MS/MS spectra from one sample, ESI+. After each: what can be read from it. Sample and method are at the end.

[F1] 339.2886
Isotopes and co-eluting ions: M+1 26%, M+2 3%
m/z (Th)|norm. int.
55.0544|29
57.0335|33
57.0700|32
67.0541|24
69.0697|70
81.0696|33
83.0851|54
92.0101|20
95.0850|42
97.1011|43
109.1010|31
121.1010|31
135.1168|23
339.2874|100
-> Ion formula C21H39O3+; adduct and structure open. Likely class: Glycerolipids. Possibly formed in the source. (p = 1.00). Eluted at 1292 s. CE 30.
Peak formulas, by exact mass: 339.2874 = C21H39O3+ precursor; 135.1168 = C10H15+; 121.1010 = C9H13+; 109.1010 = C8H13+; 97.1011 = C7H13+; 95.0850 = C7H11+; 83.0851 = C6H11+; 81.0696 = C6H9+; 69.0697 = C5H9+; 67.0541 = C5H7+; 57.0700 = C4H9+; 57.0335 = C3H5O+; 55.0544 = C4H7+

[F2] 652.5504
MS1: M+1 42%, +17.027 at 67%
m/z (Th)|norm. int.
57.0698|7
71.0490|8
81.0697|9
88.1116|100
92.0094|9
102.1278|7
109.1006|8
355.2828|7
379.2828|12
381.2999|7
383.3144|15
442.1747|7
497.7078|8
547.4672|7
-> Ion formula C39H74NO6+; adduct and structure open. Likely class: Glycerolipids. (p = 0.96). Eluted at 1292 s. CE 30.
Peak formulas, by exact mass: 383.3144 = C23H43O4+; 381.2999 = C23H41O4+; 379.2828 = C23H39O4+; 355.2828 = C21H39O4+; 109.1006 = C8H13+; 81.0697 = C6H9+; 71.0490 = C4H7O+; 57.0698 = C4H9+

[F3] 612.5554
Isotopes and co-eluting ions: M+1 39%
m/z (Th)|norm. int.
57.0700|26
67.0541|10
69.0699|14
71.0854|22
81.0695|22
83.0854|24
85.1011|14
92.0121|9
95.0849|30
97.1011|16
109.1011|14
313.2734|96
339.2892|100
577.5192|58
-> [M+NH4]+ of DG 16:0_18:1, C37H70O5 (rule-based lipid annotation). Eluted at 1291 s. CE 30.
Peak formulas, by exact mass: 577.5192 = C37H69O4+ (loss of H2O + NH3); 339.2892 = C21H39O3+; 313.2734 = C19H37O3+; 109.1011 = C8H13+; 97.1011 = C7H13+; 95.0849 = C7H11+; 85.1011 = C6H13+; 83.0854 = C6H11+; 81.0695 = C6H9+; 71.0854 = C5H11+; 69.0699 = C5H9+; 67.0541 = C5H7+; 57.0700 = C4H9+

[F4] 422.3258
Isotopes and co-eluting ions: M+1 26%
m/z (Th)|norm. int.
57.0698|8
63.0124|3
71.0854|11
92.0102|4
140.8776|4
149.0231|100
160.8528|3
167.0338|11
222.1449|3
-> Ion C25H44NO4+, likely [M+NH4]+ of C25H40O4; structure open. (p = 0.94). Eluted at 1290 s. CE 30.
Peak formulas, by exact mass: 167.0338 = C8H7O4+; 149.0231 = C8H5O3+; 71.0854 = C5H11+; 57.0698 = C4H9+

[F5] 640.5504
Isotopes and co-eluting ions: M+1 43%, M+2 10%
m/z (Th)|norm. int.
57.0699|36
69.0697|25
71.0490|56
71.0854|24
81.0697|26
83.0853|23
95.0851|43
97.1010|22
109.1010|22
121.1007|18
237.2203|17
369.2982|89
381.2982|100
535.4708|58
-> Tentative composition C38H74NO6+. Eluted at 1293 s. CE 30.
Peak formulas, by exact mass: 535.4708 = C34H63O4+ (loss of C4H11NO2); 381.2982 = C23H41O4+; 369.2982 = C22H41O4+; 237.2203 = C16H29O+; 121.1007 = C9H13+; 109.1010 = C8H13+; 97.1010 = C7H13+; 95.0851 = C7H11+; 83.0853 = C6H11+; 81.0697 = C6H9+; 71.0854 = C5H11+; 71.0490 = C4H7O+; 69.0697 = C5H9+; 57.0699 = C4H9+

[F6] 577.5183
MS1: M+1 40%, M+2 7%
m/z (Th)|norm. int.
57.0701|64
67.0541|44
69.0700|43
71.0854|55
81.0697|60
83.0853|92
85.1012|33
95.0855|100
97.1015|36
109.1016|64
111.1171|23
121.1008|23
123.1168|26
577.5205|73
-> Ion formula C37H69O4+; adduct and structure open. Likely class: Glycerolipids. (p = 1.00). Eluted at 1291 s. CE 30.
Peak formulas, by exact mass: 577.5205 = C37H69O4+ precursor; 123.1168 = C9H15+; 121.1008 = C9H13+; 111.1171 = C8H15+; 109.1016 = C8H13+; 97.1015 = C7H13+; 95.0855 = C7H11+; 85.1012 = C6H13+; 83.0853 = C6H11+; 81.0697 = C6H9+; 71.0854 = C5H11+; 69.0700 = C5H9+; 67.0541 = C5H7+; 57.0701 = C4H9+

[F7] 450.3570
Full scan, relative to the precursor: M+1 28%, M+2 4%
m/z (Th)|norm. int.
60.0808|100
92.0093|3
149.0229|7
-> Ion formula C27H48NO4+; adduct and structure open. (p = 0.97). Eluted at 1291 s. CE 30.
Peak formulas, by exact mass: 149.0229 = C8H5O3+; 60.0808 = C3H10N+

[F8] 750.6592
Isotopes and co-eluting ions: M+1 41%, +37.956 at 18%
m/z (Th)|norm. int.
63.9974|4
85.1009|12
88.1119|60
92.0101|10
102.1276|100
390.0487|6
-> Formula only (level 4): ion C46H88NO6+; adduct uncertain. Eluted at 1290 s. CE 30.
Peak formulas, by exact mass: 85.1009 = C6H13+

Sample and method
Source: Mus musculus
Acquired on: Thermo Q Exactive Orbitrap
Preparation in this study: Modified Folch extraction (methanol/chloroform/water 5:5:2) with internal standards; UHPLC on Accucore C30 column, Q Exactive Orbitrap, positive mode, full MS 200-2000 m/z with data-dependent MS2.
Strain: 3T3-L1
Material: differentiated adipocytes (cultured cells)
Treatment: even-chain fatty acid mix (FA 16:0, FA 16:1(9Z))
Time: 96 h
Dose: 100 uM
Genotype: wild type
Dataset: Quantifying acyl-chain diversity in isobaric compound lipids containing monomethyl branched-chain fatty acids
